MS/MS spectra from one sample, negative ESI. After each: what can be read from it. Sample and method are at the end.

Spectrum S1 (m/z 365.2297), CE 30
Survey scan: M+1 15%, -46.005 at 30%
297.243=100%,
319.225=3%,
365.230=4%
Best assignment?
Ion formula C19H34NaO5-; adduct and structure open. This ion alone may not settle the call. Confidence 0.96. Eluted at 5.8 min.
Peak formulas, by exact mass: 297.243 C18H33O3- (loss of CHNaO2) | 365.230 C19H34NaO5- (precursor)

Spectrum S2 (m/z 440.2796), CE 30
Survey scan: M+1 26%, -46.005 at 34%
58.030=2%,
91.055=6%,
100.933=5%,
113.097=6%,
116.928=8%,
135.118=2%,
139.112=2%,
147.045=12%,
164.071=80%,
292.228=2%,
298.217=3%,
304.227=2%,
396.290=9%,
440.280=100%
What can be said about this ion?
Ion formula C27H38NO4-; adduct and structure open. Likely class: Carboxylic acids and derivatives. Confidence 1.00. Eluted at 5.8 min.
Peak formulas, by exact mass: 91.055 C7H7- | 113.097 C7H13O- | 147.045 C9H7O2- | 164.071 C9H10NO2- | 396.290 C26H38NO2- (loss of CO2) | 440.280 C27H38NO4- (precursor)

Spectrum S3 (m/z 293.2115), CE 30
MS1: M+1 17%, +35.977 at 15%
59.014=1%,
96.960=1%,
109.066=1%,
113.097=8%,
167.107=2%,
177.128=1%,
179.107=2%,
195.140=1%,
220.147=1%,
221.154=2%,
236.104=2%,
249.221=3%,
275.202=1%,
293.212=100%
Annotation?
Tentative: FA 18:3;O (C18H30O3, [M-H]-). The places of the oxygens and of any double bond are not determined. Eluted at 5.8 min.
Peak formulas, by exact mass: 109.066 C7H9O- | 113.097 C7H13O- | 167.107 C10H15O2- | 177.128 C12H17O- | 179.107 C11H15O2- | 221.154 C14H21O2- (loss of C4H8O) | 249.221 C17H29O- (loss of CO2) | 275.202 C18H27O2- (loss of H2O) | 293.212 C18H29O3- (precursor)

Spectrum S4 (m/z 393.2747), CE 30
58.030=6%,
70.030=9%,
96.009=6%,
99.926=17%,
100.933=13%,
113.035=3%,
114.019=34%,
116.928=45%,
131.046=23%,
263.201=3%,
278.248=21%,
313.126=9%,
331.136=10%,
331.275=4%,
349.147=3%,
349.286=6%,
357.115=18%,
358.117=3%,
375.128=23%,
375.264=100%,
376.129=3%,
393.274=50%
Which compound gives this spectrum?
Likely formula C22H38N2O4 ([M-H]-, ion C22H37N2O4-). Likely class: Carboxylic acids and derivatives. Confidence 0.98. Eluted at 5.8 min.
Peak formulas, by exact mass: 58.030 C2H4NO- | 70.030 C3H4NO- | 96.009 C4H2NO2- | 114.019 C4H4NO3- | 131.046 C4H7N2O3- | 278.248 C18H32NO- | 349.286 C21H37N2O2- (loss of CO2) | 375.264 C22H35N2O3- (loss of H2O) | 393.274 C22H37N2O4- (precursor)

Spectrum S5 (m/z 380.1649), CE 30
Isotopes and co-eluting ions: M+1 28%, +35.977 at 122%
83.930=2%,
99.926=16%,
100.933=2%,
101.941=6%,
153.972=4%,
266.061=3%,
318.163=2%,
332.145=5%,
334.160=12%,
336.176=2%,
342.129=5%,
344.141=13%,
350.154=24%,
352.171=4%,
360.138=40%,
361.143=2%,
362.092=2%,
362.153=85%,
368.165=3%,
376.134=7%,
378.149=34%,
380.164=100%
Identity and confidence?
Precursor ion composition C26H22NO2-; no structure assigned. Eluted at 5.8 min.
Peak formulas, by exact mass: 332.145 C25H18N- (loss of CH4O2) | 334.160 C25H20N- (loss of CH2O2) | 350.154 C25H20NO- (loss of CH2O) | 352.171 C25H22NO- (loss of CO) | 362.153 C26H20NO- (loss of H2O) | 380.164 C26H22NO2- (precursor)

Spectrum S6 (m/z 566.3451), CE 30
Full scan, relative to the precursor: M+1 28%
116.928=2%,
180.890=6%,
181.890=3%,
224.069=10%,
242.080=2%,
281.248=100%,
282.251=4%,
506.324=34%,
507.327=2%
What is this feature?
[M+HCOO]- of LPC 18:1, C26H52NO7P (rule-based lipid annotation). Eluted at 5.8 min.
Peak formulas, by exact mass: 224.069 C7H15NO5P- | 281.248 C18H33O2- | 506.324 C25H49NO7P- (loss of C2H4O2)

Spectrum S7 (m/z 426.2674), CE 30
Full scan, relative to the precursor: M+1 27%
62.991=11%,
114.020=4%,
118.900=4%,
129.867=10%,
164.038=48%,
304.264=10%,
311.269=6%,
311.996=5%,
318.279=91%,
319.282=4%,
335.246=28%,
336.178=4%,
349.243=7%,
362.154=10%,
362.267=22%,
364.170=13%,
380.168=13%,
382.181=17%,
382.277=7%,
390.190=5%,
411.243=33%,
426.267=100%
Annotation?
Likely formula C23H41NO4S ([M-H]-, ion C23H40NO4S-). Likely class: Carboxylic acids and derivatives. Confidence 0.97. Eluted at 5.8 min.
Peak formulas, by exact mass: 62.991 CH3OS- | 114.020 C4H4NO3- | 164.038 C5H10NO3S- | 304.264 C20H34NO- | 318.279 C21H36NO- | 335.246 C20H33NO3-• | 382.277 C22H40NO2S- (loss of CO2) | 411.243 C22H37NO4S-• | 426.267 C23H40NO4S- (precursor)

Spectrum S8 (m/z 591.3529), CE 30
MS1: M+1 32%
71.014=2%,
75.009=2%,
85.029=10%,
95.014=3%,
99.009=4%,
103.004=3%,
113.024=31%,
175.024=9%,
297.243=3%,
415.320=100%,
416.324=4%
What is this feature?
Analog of Olean-12-en-28-oic acid, 3-(beta-D-glucopyranuronosyloxy)-23-hydroxy-, (3beta,5xi,9xi,18xi)- (CC1(C)CCC2(C(=O)O)CCC3(C)C(=CCC4C5(C)CCC(OC6OC(C(=O)O)C(O)C(O)C6O)C(C)(CO)C5CCC43C)C2C1); mass difference -56.0262, -C3H4O. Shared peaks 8, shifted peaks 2. Ion C33H51O9-, neutral C33H52O9. The link is tentative. Eluted at 5.8 min.
Peak formulas, by exact mass: 71.014 C3H3O2- | 75.009 C2H3O3- | 85.029 C4H5O2- | 99.009 C4H3O3- | 113.024 C5H5O3- | 175.024 C6H7O6- | 415.320 C27H43O3-

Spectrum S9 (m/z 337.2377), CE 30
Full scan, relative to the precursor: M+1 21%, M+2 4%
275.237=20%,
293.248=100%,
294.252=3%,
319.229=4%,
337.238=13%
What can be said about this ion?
Likely formula C20H34O4 ([M-H]-, ion C20H33O4-). Confidence 0.99. Eluted at 5.8 min.
Peak formulas, by exact mass: 275.237 C19H31O- (loss of CH2O3) | 293.248 C19H33O2- (loss of CO2) | 337.238 C20H33O4- (precursor)

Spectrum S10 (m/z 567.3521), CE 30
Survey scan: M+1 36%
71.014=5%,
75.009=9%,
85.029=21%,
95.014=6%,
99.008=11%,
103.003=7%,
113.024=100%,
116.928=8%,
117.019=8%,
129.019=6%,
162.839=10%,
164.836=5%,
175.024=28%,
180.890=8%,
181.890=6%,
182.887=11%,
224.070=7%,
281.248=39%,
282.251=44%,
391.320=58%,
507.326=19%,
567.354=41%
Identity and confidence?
Ion formula C31H51O9-; adduct and structure open. Confidence 0.95. Eluted at 5.9 min.
Peak formulas, by exact mass: 71.014 C3H3O2- | 75.009 C2H3O3- | 85.029 C4H5O2- | 95.014 C5H3O2- | 99.008 C4H3O3- | 103.003 C3H3O4- | 113.024 C5H5O3- | 117.019 C4H5O4- | 129.019 C5H5O4- | 175.024 C6H7O6- | 281.248 C18H33O2- | 391.320 C25H43O3- | 567.354 C31H51O9- (precursor)

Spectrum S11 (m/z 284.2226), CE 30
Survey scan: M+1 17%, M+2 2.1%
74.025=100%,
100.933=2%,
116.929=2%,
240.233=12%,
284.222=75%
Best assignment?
Gly-C14:0, CCCCCCCCCCCCCC(=O)NCC(=O)O or a close isomer (C16H31NO3, [M-H]-). Confidence 0.97. Eluted at 5.9 min.
Candidates for C16H31NO3 [M-H]-, with the chance of each: Gly-C14:0, CCCCCCCCCCCCCC(=O)NCC(=O)O: 97% | not listed: 3%
Peak formulas, by exact mass: 74.025 C2H4NO2- | 240.233 C15H30NO- (loss of CO2) | 284.222 C16H30NO3- (precursor)

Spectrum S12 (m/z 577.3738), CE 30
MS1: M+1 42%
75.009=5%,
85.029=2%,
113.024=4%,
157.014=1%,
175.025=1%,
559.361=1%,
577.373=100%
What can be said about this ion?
Likely formula C33H54O8 ([M-H]-, ion C33H53O8-). Likely class: Steroids and steroid derivatives. Confidence 0.96. Eluted at 5.9 min.
Candidates for C33H54O8 [M-H]-, with the chance of each: CC(C)CC(=O)CC(C)C1CCC2C3CCC4CC(OC5OC(C(=O)O)C(O)C(O)C5O)CCC4(C)C3CCC12C: 5% | CC(CCCC(C)(C)O)C1CCC2C3CC=C4CC(OC5OC(C(=O)O)C(O)C(O)C5O)CCC4(C)C3CCC12C (in silico): 5% | not listed: 90%
Peak formulas, by exact mass: 75.009 C2H3O3- | 85.029 C4H5O2- | 113.024 C5H5O3- | 157.014 C6H5O5- | 175.025 C6H7O6- | 577.373 C33H53O8- (precursor)

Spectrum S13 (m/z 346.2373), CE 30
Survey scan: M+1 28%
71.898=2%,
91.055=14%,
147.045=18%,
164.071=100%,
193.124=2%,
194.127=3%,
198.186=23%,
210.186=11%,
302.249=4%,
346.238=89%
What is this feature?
N-Dodecanoylphenylalanine, CCCCCCCCCCCC(=O)NC(Cc1ccccc1)C(=O)O or a close isomer (C21H33NO3, [M-H]-). Likely class: Carboxylic acids and derivatives. Confidence 0.96. Eluted at 6.0 min.
Candidates for C21H33NO3 [M-H]-, with the chance of each: N-Dodecanoylphenylalanine, CCCCCCCCCCCC(=O)NC(Cc1ccccc1)C(=O)O: 47% | not listed: 53%
Peak formulas, by exact mass: 91.055 C7H7- | 147.045 C9H7O2- | 164.071 C9H10NO2- | 198.186 C12H24NO- | 210.186 C13H24NO- | 346.238 C21H32NO3- (precursor)

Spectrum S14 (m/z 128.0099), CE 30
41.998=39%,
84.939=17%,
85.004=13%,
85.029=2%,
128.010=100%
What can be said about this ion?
Ion formula C3H2N3O3-; adduct and structure open. Confidence 1.00. Eluted at 6.0 min.
Peak formulas, by exact mass: 41.998 CNO- (loss of C2H2N2O2) | 85.004 C2HN2O2- (loss of HNCO) | 128.010 C3H2N3O3- (precursor)

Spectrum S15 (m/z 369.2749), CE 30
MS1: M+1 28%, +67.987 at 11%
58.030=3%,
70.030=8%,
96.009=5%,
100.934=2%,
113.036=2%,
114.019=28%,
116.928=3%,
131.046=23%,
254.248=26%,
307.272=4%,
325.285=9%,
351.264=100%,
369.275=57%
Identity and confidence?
Ion formula C20H37N2O4-; adduct and structure open. Likely class: Carboxylic acids and derivatives. Confidence 1.00. Eluted at 6.0 min.
Peak formulas, by exact mass: 70.030 C3H4NO- | 96.009 C4H2NO2- | 114.019 C4H4NO3- | 131.046 C4H7N2O3- | 254.248 C16H32NO- | 325.285 C19H37N2O2- (loss of CO2) | 351.264 C20H35N2O3- (loss of H2O) | 369.275 C20H37N2O4- (precursor)

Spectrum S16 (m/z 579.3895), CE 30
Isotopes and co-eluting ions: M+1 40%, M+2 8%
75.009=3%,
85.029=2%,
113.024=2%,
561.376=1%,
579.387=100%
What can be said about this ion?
Likely formula C33H56O8 ([M-H]-, ion C33H55O8-). Likely class: Steroids and steroid derivatives. Confidence 0.96. Eluted at 6.0 min.
Peak formulas, by exact mass: 75.009 C2H3O3- | 85.029 C4H5O2- | 113.024 C5H5O3- | 579.387 C33H55O8- (precursor)

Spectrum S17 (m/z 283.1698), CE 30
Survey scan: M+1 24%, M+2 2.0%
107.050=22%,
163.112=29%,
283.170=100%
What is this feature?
Likely formula C19H24O2 ([M-H]-, ion C19H23O2-). Likely class: Benzene and substituted derivatives. Confidence 0.99. Eluted at 6.0 min.
Candidates for C19H24O2 [M-H]-, with the chance of each: Cc1ccc(O)c(Cc2cc(C)cc(C(C)(C)C)c2O)c1: 47% | not listed: 53%
Peak formulas, by exact mass: 107.050 C7H7O- | 163.112 C11H15O- | 283.170 C19H23O2- (precursor)

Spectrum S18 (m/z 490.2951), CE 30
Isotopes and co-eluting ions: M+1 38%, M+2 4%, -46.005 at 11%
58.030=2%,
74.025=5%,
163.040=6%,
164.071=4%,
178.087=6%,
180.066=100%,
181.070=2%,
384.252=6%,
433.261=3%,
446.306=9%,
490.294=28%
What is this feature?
Ion formula C31H40NO4-; adduct and structure open. Likely class: Carboxylic acids and derivatives. Confidence 0.99. Eluted at 6.0 min.
Peak formulas, by exact mass: 74.025 C2H4NO2- | 163.040 C9H7O3- | 178.087 C10H12NO2- | 180.066 C9H10NO3- | 446.306 C30H40NO2- (loss of CO2) | 490.294 C31H40NO4- (precursor)

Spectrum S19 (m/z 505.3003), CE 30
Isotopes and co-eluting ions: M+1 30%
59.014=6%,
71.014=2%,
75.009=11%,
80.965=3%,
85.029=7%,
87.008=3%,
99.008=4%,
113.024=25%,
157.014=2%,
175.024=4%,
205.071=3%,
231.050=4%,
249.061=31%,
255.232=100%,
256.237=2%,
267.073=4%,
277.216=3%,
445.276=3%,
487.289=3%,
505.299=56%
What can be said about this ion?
Ion formula C25H45O10-; adduct and structure open. Likely class: Fatty Acyls. Confidence 0.99. Eluted at 6.0 min.
Peak formulas, by exact mass: 59.014 C2H3O2- | 75.009 C2H3O3- | 85.029 C4H5O2- | 113.024 C5H5O3- | 175.024 C6H7O6- | 249.061 C9H13O8- | 255.232 C16H31O2- | 505.299 C25H45O10- (precursor)

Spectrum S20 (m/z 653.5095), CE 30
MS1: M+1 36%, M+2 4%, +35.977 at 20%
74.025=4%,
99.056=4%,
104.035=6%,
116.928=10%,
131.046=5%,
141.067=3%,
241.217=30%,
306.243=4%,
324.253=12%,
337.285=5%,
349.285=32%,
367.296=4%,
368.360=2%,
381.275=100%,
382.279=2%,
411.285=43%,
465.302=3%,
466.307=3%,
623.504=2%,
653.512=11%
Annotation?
Ion formula C37H69N2O7-; adduct and structure open. Likely class: Carboxylic acids and derivatives. Confidence 1.00. Eluted at 6.0 min.
Peak formulas, by exact mass: 74.025 C2H4NO2- | 104.035 C3H6NO3- | 131.046 C4H7N2O3- | 241.217 C15H29O2- | 324.253 C19H34NO3- | 337.285 C20H37N2O2- | 349.285 C21H37N2O2- | 381.275 C21H37N2O4- | 411.285 C22H39N2O5- | 653.512 C37H69N2O7- (precursor)

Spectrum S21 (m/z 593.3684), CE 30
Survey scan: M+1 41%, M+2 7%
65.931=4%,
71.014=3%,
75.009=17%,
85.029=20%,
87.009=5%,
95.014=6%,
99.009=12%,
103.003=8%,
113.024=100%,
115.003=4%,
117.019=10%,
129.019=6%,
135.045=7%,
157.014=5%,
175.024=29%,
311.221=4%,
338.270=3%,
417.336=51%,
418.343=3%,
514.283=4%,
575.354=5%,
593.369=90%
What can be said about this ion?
Ion formula C33H53O9-; adduct and structure open. Confidence 0.98. Eluted at 6.0 min.
Peak formulas, by exact mass: 75.009 C2H3O3- | 85.029 C4H5O2- | 87.009 C3H3O3- | 95.014 C5H3O2- | 99.009 C4H3O3- | 103.003 C3H3O4- | 113.024 C5H5O3- | 117.019 C4H5O4- | 129.019 C5H5O4- | 135.045 C8H7O2- | 157.014 C6H5O5- | 175.024 C6H7O6- | 417.336 C27H45O3- | 593.369 C33H53O9- (precursor)

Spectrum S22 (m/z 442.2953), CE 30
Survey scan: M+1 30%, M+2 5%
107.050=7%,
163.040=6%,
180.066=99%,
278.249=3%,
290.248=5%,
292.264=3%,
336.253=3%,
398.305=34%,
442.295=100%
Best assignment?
Ion formula C27H40NO4-; adduct and structure open. Likely class: Carboxylic acids and derivatives. Confidence 1.00. Eluted at 6.1 min.
Peak formulas, by exact mass: 107.050 C7H7O- | 163.040 C9H7O3- | 180.066 C9H10NO3- | 290.248 C19H32NO- | 398.305 C26H40NO2- (loss of CO2) | 442.295 C27H40NO4- (precursor)

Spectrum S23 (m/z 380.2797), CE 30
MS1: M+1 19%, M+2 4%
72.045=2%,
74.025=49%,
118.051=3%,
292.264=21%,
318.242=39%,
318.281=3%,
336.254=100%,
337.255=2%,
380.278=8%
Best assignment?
Likely formula C22H39NO4 ([M-H]-, ion C22H38NO4-). Confidence 0.99. Eluted at 6.1 min.
Peak formulas, by exact mass: 74.025 C2H4NO2- | 292.264 C19H34NO- (loss of C3H4O3) | 318.242 C20H32NO2- (loss of C2H6O2) | 336.254 C20H34NO3- (loss of C2H4O) | 380.278 C22H38NO4- (precursor)

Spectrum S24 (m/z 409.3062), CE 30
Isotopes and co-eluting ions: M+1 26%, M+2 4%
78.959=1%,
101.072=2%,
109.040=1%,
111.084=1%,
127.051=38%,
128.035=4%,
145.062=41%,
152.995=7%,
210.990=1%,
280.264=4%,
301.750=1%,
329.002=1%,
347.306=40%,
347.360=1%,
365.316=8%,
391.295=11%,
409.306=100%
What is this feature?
Ion formula C23H41N2O4-; adduct and structure open. Likely class: Carboxylic acids and derivatives. Confidence 1.00. Eluted at 6.1 min.
Peak formulas, by exact mass: 127.051 C5H7N2O2- | 128.035 C5H6NO3- | 145.062 C5H9N2O3- | 280.264 C18H34NO- | 347.306 C22H39N2O- (loss of CH2O3) | 365.316 C22H41N2O2- (loss of CO2) | 391.295 C23H39N2O3- (loss of H2O) | 409.306 C23H41N2O4- (precursor)

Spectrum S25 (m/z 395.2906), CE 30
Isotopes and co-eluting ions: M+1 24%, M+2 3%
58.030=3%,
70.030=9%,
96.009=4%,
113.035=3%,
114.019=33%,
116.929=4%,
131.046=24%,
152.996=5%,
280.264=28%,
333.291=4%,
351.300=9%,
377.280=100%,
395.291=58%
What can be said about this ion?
Ion formula C22H39N2O4-; adduct and structure open. Likely class: Carboxylic acids and derivatives. Confidence 1.00. Eluted at 6.1 min.
Peak formulas, by exact mass: 70.030 C3H4NO- | 96.009 C4H2NO2- | 114.019 C4H4NO3- | 131.046 C4H7N2O3- | 280.264 C18H34NO- | 351.300 C21H39N2O2- (loss of CO2) | 377.280 C22H37N2O3- (loss of H2O) | 395.291 C22H39N2O4- (precursor)

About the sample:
Species: Mus musculus
Instrument: Thermo Orbitrap Exploris 120
Preparation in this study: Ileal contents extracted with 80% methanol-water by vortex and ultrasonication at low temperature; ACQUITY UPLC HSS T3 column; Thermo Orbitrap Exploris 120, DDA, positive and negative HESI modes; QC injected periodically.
Material: ileal contents
Dose: 24 mg/kg
Time: 8 weeks
Treatment: sodium fluoride (gavage)
Strain: C57BL/6J
Extract: 80% methanol-water
Project: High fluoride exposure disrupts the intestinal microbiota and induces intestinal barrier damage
